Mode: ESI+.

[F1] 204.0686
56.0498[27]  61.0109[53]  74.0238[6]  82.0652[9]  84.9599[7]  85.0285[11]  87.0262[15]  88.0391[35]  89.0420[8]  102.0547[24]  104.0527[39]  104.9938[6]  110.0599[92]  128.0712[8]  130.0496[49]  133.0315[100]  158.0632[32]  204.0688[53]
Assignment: Ion formula probably C8H14NO3S+. Likely class: Carboxylic acids and derivatives. (p = 0.74). Observed at 83 s.
Peak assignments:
- 204.0688 = C8H14NO3S+ (precursor)
- 158.0632 = C7H12NOS+ loss of CH2O2
- 133.0315 = C5H9O2S+ loss of C3H5NO
- 130.0496 = C5H8NO3+ loss of C3H6S
- 128.0712 = C6H10NO2+ loss of C2H4OS
- 110.0599 = C6H8NO+ loss of C2H6O2S
- 104.0527 = C4H10NS+
- 102.0547 = C4H8NO2+
- 88.0391 = C3H6NO2+
- 87.0262 = C4H7S+
- 85.0285 = C4H5O2+
- 82.0652 = C5H8N+
- 74.0238 = C2H4NO2+
- 61.0109 = C2H5S+
- 56.0498 = C3H6N+

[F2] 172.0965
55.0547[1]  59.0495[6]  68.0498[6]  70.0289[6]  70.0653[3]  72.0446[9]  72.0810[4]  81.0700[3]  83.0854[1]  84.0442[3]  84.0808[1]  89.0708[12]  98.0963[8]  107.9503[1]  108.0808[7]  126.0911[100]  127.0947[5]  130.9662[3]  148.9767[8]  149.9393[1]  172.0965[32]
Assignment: Ion formula C8H14NO3+; adduct and structure open. (p = 1.00). Observed at 85 s.
Peak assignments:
- 172.0965 = C8H14NO3+ (precursor)
- 126.0911 = C7H12NO+ loss of CH2O2
- 108.0808 = C7H10N+ loss of CH2O2 + H2O
- 98.0963 = C6H12N+ loss of C2H2O3
- 72.0810 = C4H10N+
- 72.0446 = C3H6NO+
- 70.0289 = C3H4NO+
- 68.0498 = C4H6N+
- 59.0495 = C3H7O+

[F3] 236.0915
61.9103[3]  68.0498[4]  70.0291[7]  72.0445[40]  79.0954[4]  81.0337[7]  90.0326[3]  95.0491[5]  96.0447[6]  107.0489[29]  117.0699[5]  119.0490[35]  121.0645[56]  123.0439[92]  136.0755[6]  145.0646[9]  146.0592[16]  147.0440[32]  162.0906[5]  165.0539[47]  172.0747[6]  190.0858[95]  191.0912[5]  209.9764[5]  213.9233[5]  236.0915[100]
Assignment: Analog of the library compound (O=C(O)C(Cc1ccc(O)cc1)NCCCO); mass difference -4.0313, -H4. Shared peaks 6, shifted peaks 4. That gives C12H13NO4 ([M+H]+). Likely change: four fewer hydrogens (two more double bonds or rings). Treat the relationship as a lead only. Observed at 91 s.
Peak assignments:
- 236.0915 = C12H14NO4+ (precursor)
- 190.0858 = C11H12NO2+ loss of CH2O2
- 172.0747 = C11H10NO+ loss of CH2O2 + H2O
- 165.0539 = C9H9O3+ loss of C3H5NO
- 147.0440 = C9H7O2+ loss of C3H7NO2
- 146.0592 = C9H8NO+ loss of C3H6O3
- 136.0755 = C8H10NO+
- 123.0439 = C7H7O2+
- 121.0645 = C8H9O+
- 119.0490 = C8H7O+
- 107.0489 = C7H7O+
- 72.0445 = C3H6NO+

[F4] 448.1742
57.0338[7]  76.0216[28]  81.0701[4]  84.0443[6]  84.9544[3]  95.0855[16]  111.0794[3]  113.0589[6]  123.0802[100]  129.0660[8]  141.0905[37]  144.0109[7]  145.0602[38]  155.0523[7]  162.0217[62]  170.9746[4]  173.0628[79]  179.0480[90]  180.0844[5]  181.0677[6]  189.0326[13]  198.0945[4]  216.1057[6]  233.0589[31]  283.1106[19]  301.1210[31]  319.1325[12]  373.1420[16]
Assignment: Ion formula C18H30N3O8S+; adduct and structure open. Likely class: Carboxylic acids and derivatives. (p = 0.99). Observed at 103 s.
Peak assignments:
- 373.1420 = C16H25N2O6S+ loss of C2H5NO2
- 319.1325 = C13H23N2O5S+
- 301.1210 = C13H21N2O4S+
- 283.1106 = C13H19N2O3S+
- 216.1057 = C10H18NO2S+
- 181.0677 = C10H13OS+
- 180.0844 = C10H14NS+
- 173.0628 = C8H13O2S+
- 162.0217 = C5H8NO3S+
- 155.0523 = C8H11OS+
- 145.0602 = C5H9N2O3+
- 144.0109 = C5H6NO2S+
- 141.0905 = C8H13O2+
- 129.0660 = C5H9N2O2+
- 123.0802 = C8H11O+
- 113.0589 = C6H9O2+
- 95.0855 = C7H11+
- 84.0443 = C4H6NO+
- 76.0216 = C2H6NS+
- 57.0338 = C3H5O+

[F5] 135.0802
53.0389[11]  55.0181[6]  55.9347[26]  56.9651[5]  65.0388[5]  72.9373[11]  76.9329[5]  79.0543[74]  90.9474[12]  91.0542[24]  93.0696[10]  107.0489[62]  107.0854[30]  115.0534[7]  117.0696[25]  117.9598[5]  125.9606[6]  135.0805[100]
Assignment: Ion formula C9H11O+; adduct and structure open. (p = 1.00). Observed at 109 s.
Peak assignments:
- 135.0805 = C9H11O+ (precursor)
- 117.0696 = C9H9+ loss of H2O
- 107.0854 = C8H11+ loss of CO
- 107.0489 = C7H7O+ loss of C2H4
- 93.0696 = C7H9+ loss of C2H2O
- 91.0542 = C7H7+ loss of C2H4O
- 79.0543 = C6H7+ loss of C3H4O
- 65.0388 = C5H5+ loss of C4H6O
- 55.0181 = C3H3O+ loss of C6H8
- 53.0389 = C4H5+ loss of C5H6O
Ranked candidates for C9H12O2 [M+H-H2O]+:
- 3a-hydroxy-5,6,7,7a-tetrahydro-4H-inden-1-one, O=C1C=CC2(O)CCCCC12 (0.05)
- 7-hydroxy-3a,4,5,6,7,7a-hexahydroinden-1-one, O=C1C=CC2CCCC(O)C12 (0.03)
- 3-(cyclohexen-1-yl)prop-2-enoic acid, O=C(O)C=CC1=CCCCC1 (0.03)
- other (0.89)

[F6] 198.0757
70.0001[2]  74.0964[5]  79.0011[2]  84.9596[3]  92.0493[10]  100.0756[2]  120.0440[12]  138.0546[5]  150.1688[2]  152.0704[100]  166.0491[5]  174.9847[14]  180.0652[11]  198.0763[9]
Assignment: Ion C9H12NO4+, likely [M+H]+ of C9H11NO4; structure open. (p = 0.93). Observed at 111 s.
Peak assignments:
- 198.0763 = C9H12NO4+ (precursor)
- 180.0652 = C9H10NO3+ loss of H2O
- 166.0491 = C8H8NO3+ loss of CH4O
- 152.0704 = C8H10NO2+ loss of CH2O2
- 138.0546 = C7H8NO2+ loss of C2H4O2
- 120.0440 = C7H6NO+ loss of C2H6O3
- 92.0493 = C6H6N+

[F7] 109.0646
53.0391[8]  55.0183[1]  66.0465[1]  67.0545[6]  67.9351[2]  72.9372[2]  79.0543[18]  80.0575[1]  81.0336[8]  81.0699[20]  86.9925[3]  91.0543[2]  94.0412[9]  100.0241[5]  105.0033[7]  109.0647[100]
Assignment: Ion formula C7H9O+; adduct and structure open. (p = 1.00). Observed at 112 s.
Peak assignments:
- 109.0647 = C7H9O+ (precursor)
- 94.0412 = C6H6O+•
- 91.0543 = C7H7+ loss of H2O
- 81.0699 = C6H9+ loss of CO
- 81.0336 = C5H5O+ loss of C2H4
- 79.0543 = C6H7+ loss of CH2O
- 67.0545 = C5H7+ loss of C2H2O
- 55.0183 = C3H3O+ loss of C4H6
- 53.0391 = C4H5+ loss of C3H4O

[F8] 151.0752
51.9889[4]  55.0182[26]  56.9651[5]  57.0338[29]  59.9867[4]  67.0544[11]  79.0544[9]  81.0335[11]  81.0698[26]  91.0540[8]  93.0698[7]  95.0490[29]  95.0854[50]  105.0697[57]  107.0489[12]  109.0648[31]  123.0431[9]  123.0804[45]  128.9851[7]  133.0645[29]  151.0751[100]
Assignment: Ion formula C9H11O2+; adduct and structure open. (p = 1.00). Observed at 115 s.
Peak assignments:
- 151.0751 = C9H11O2+ (precursor)
- 133.0645 = C9H9O+ loss of H2O
- 123.0804 = C8H11O+ loss of CO
- 123.0431 = C7H7O2+ loss of C2H4
- 109.0648 = C7H9O+ loss of C2H2O
- 107.0489 = C7H7O+ loss of C2H4O
- 105.0697 = C8H9+ loss of CH2O2
- 95.0854 = C7H11+ loss of C2O2
- 95.0490 = C6H7O+ loss of C3H4O
- 93.0698 = C7H9+ loss of C2H2O2
- 91.0540 = C7H7+ loss of C2H4O2
- 81.0698 = C6H9+ loss of C3H2O2
- 81.0335 = C5H5O+ loss of C4H6O
- 79.0544 = C6H7+ loss of C3H4O2
- 67.0544 = C5H7+ loss of C4H4O2
- 57.0338 = C3H5O+ loss of C6H6O
- 55.0182 = C3H3O+ loss of C6H8O

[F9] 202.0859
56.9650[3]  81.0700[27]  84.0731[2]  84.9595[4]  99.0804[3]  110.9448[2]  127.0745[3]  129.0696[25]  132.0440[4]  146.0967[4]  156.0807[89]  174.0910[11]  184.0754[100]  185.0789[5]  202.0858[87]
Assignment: Formula only (level 4): C12H11NO2, [M+H]+. Observed at 123 s.
Peak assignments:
- 202.0858 = C12H12NO2+ (precursor)
- 184.0754 = C12H10NO+ loss of H2O
- 174.0910 = C11H12NO+ loss of CO
- 156.0807 = C11H10N+ loss of CH2O2
- 146.0967 = C10H12N+ loss of C2O2
- 129.0696 = C10H9+ loss of C2H3NO2
- 81.0700 = C6H9+

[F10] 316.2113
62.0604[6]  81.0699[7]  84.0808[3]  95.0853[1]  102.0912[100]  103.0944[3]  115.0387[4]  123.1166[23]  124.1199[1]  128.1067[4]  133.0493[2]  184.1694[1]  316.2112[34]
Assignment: Ion C16H30NO5+, likely [M+H]+ of C16H29NO5; structure open. Likely class: Fatty Acyls. (p = 0.92). Observed at 124 s.
Peak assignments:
- 316.2112 = C16H30NO5+ (precursor)
- 123.1166 = C9H15+
- 115.0387 = C5H7O3+
- 102.0912 = C5H12NO+
- 81.0699 = C6H9+
- 62.0604 = C2H8NO+
Ranked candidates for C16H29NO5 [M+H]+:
- COC(=O)CCC(=O)OCCN1C(C)(C)CC(O)CC1(C)C (0.11)
- CC1(C)CC(OC(=O)CCCC(=O)O)CC(C)(C)N1CCO (in silico) (0.03)
- COC(=O)CCC(=O)OC1CC(C)(C)N(CCO)C(C)(C)C1 (in silico) (0.03)
- other (0.83)

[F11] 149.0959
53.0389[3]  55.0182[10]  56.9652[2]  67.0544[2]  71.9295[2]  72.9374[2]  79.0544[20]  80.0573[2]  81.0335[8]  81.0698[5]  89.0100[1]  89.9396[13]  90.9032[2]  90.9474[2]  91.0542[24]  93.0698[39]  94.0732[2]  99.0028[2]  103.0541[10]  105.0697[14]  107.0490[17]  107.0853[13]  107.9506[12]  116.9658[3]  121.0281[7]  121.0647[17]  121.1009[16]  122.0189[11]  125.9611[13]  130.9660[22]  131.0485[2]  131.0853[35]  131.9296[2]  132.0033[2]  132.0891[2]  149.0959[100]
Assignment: Ion formula C10H13O+; adduct and structure open. (p = 1.00). Observed at 127 s.
Peak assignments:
- 149.0959 = C10H13O+ (precursor)
- 131.0853 = C10H11+ loss of H2O
- 121.1009 = C9H13+ loss of CO
- 121.0647 = C8H9O+ loss of C2H4
- 107.0853 = C8H11+ loss of C2H2O
- 107.0490 = C7H7O+ loss of C3H6
- 105.0697 = C8H9+ loss of C2H4O
- 103.0541 = C8H7+ loss of C2H6O
- 93.0698 = C7H9+ loss of C3H4O
- 91.0542 = C7H7+ loss of C3H6O
- 81.0698 = C6H9+ loss of C4H4O
- 81.0335 = C5H5O+ loss of C5H8
- 79.0544 = C6H7+ loss of C4H6O
- 67.0544 = C5H7+ loss of C5H6O
- 55.0182 = C3H3O+ loss of C7H10
- 53.0389 = C4H5+ loss of C6H8O

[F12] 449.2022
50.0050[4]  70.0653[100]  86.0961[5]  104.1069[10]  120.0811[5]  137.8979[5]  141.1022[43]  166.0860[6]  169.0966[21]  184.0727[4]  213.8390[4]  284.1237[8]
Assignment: Ion C21H29N4O7+, likely [M+H]+ of C21H28N4O7; structure open. Likely class: Polypeptides. (p = 0.99). Observed at 128 s.
Peak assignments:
- 284.1237 = C12H18N3O5+
- 169.0966 = C8H13N2O2+
- 166.0860 = C9H12NO2+
- 141.1022 = C7H13N2O+
- 120.0811 = C8H10N+
- 104.1069 = C5H14NO+
- 86.0961 = C5H12N+
- 70.0653 = C4H8N+
Ranked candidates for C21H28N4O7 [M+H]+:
- CC(NC(=O)C1CCCN1)C(=O)NC(CC(=O)O)C(=O)NC(Cc1ccccc1)C(=O)O (in silico) (0.15)
- CC(N)C(=O)N1CCCC1C(=O)NC(CC(=O)O)C(=O)NC(Cc1ccccc1)C(=O)O (in silico) (0.09)
- other (0.76)

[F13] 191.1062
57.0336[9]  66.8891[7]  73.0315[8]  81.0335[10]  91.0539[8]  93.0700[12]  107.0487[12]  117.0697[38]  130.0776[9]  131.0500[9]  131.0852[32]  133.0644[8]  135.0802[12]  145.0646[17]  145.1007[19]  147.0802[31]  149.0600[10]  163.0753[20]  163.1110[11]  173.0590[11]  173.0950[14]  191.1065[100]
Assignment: Ion formula C12H15O2+; adduct and structure open. (p = 1.00). Observed at 129 s.
Peak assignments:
- 191.1065 = C12H15O2+ (precursor)
- 173.0950 = C12H13O+ loss of H2O
- 163.1110 = C11H15O+ loss of CO
- 163.0753 = C10H11O2+ loss of C2H4
- 149.0600 = C9H9O2+ loss of C3H6
- 147.0802 = C10H11O+ loss of C2H4O
- 145.1007 = C11H13+ loss of CH2O2
- 145.0646 = C10H9O+ loss of C2H6O
- 135.0802 = C9H11O+ loss of C3H4O
- 133.0644 = C9H9O+ loss of C3H6O
- 131.0852 = C10H11+ loss of C2H4O2
- 130.0776 = C10H10+•
- 117.0697 = C9H9+ loss of C3H6O2
- 107.0487 = C7H7O+ loss of C5H8O
- 93.0700 = C7H9+ loss of C5H6O2
- 91.0539 = C7H7+
- 81.0335 = C5H5O+
- 57.0336 = C3H5O+

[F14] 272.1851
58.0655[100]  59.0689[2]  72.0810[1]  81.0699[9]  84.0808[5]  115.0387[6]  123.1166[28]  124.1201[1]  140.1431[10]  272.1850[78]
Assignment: Ion formula C14H26NO4+; adduct and structure open. Likely class: Fatty Acyls. (p = 1.00). Observed at 133 s.
Peak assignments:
- 272.1850 = C14H26NO4+ (precursor)
- 140.1431 = C9H18N+
- 123.1166 = C9H15+
- 115.0387 = C5H7O3+
- 84.0808 = C5H10N+
- 81.0699 = C6H9+
- 58.0655 = C3H8N+

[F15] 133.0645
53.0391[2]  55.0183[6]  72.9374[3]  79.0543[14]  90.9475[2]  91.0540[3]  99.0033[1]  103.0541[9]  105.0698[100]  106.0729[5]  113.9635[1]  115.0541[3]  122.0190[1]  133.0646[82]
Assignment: Ion formula C9H9O+; adduct and structure open. (p = 1.00). Observed at 137 s.
Peak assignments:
- 133.0646 = C9H9O+ (precursor)
- 105.0698 = C8H9+ loss of CO
- 103.0541 = C8H7+ loss of CH2O
- 79.0543 = C6H7+ loss of C3H2O
- 55.0183 = C3H3O+ loss of C6H6

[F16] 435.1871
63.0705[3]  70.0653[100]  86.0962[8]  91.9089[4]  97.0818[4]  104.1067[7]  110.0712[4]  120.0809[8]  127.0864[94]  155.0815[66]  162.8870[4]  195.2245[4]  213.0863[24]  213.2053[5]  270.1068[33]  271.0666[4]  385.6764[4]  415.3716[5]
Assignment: Ion C20H27N4O7+, likely [M+H]+ of C20H26N4O7; structure open. Likely class: Polypeptides. (p = 0.96). Observed at 137 s.
Peak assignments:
- 271.0666 = C9H11N4O6+
- 213.0863 = C9H13N2O4+
- 155.0815 = C7H11N2O2+
- 127.0864 = C6H11N2O+
- 120.0809 = C8H10N+
- 110.0712 = C5H8N3+
- 104.1067 = C5H14NO+
- 86.0962 = C5H12N+
- 70.0653 = C4H8N+
Ranked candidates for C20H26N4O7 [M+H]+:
- NCC(=O)N1CCCC1C(=O)NC(CC(=O)O)C(=O)NC(Cc1ccccc1)C(=O)O (in silico) (0.23)
- other (0.77)

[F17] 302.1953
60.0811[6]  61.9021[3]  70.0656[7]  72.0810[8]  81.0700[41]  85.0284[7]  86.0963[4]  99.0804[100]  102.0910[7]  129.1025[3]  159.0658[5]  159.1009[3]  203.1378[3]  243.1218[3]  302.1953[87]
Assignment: Ion formula C15H28NO5+; adduct and structure open. (p = 0.99). Observed at 138 s.
Peak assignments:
- 302.1953 = C15H28NO5+ (precursor)
- 159.0658 = C7H11O4+
- 102.0910 = C5H12NO+
- 99.0804 = C6H11O+
- 86.0963 = C5H12N+
- 85.0284 = C4H5O2+
- 81.0700 = C6H9+
- 72.0810 = C4H10N+
- 70.0656 = C4H8N+
- 60.0811 = C3H10N+

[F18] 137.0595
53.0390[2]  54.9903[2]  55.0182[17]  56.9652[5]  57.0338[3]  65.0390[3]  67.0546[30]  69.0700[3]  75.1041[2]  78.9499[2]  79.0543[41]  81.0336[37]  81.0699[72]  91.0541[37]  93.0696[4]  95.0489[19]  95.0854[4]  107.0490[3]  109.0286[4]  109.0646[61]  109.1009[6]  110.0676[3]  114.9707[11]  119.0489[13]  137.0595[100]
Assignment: Ion formula C8H9O2+; adduct and structure open. (p = 1.00). Observed at 139 s.
Peak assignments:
- 137.0595 = C8H9O2+ (precursor)
- 119.0489 = C8H7O+ loss of H2O
- 109.0646 = C7H9O+ loss of CO
- 109.0286 = C6H5O2+ loss of C2H4
- 95.0489 = C6H7O+ loss of C2H2O
- 93.0696 = C7H9+ loss of CO2
- 91.0541 = C7H7+ loss of CH2O2
- 81.0699 = C6H9+ loss of C2O2
- 81.0336 = C5H5O+ loss of C3H4O
- 79.0543 = C6H7+ loss of C2H2O2
- 67.0546 = C5H7+ loss of C3H2O2
- 65.0390 = C5H5+ loss of C3H4O2
- 57.0338 = C3H5O+ loss of C5H4O
- 55.0182 = C3H3O+ loss of C5H6O

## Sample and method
Source: Mus musculus
Mass spectrometer: Q Exactive
Preparation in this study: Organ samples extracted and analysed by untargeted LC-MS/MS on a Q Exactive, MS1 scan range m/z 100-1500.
Material: heart
Sex: female
Dataset: ABX 3D Mouse Plates 22-28
Tags: 3DMouse
Repository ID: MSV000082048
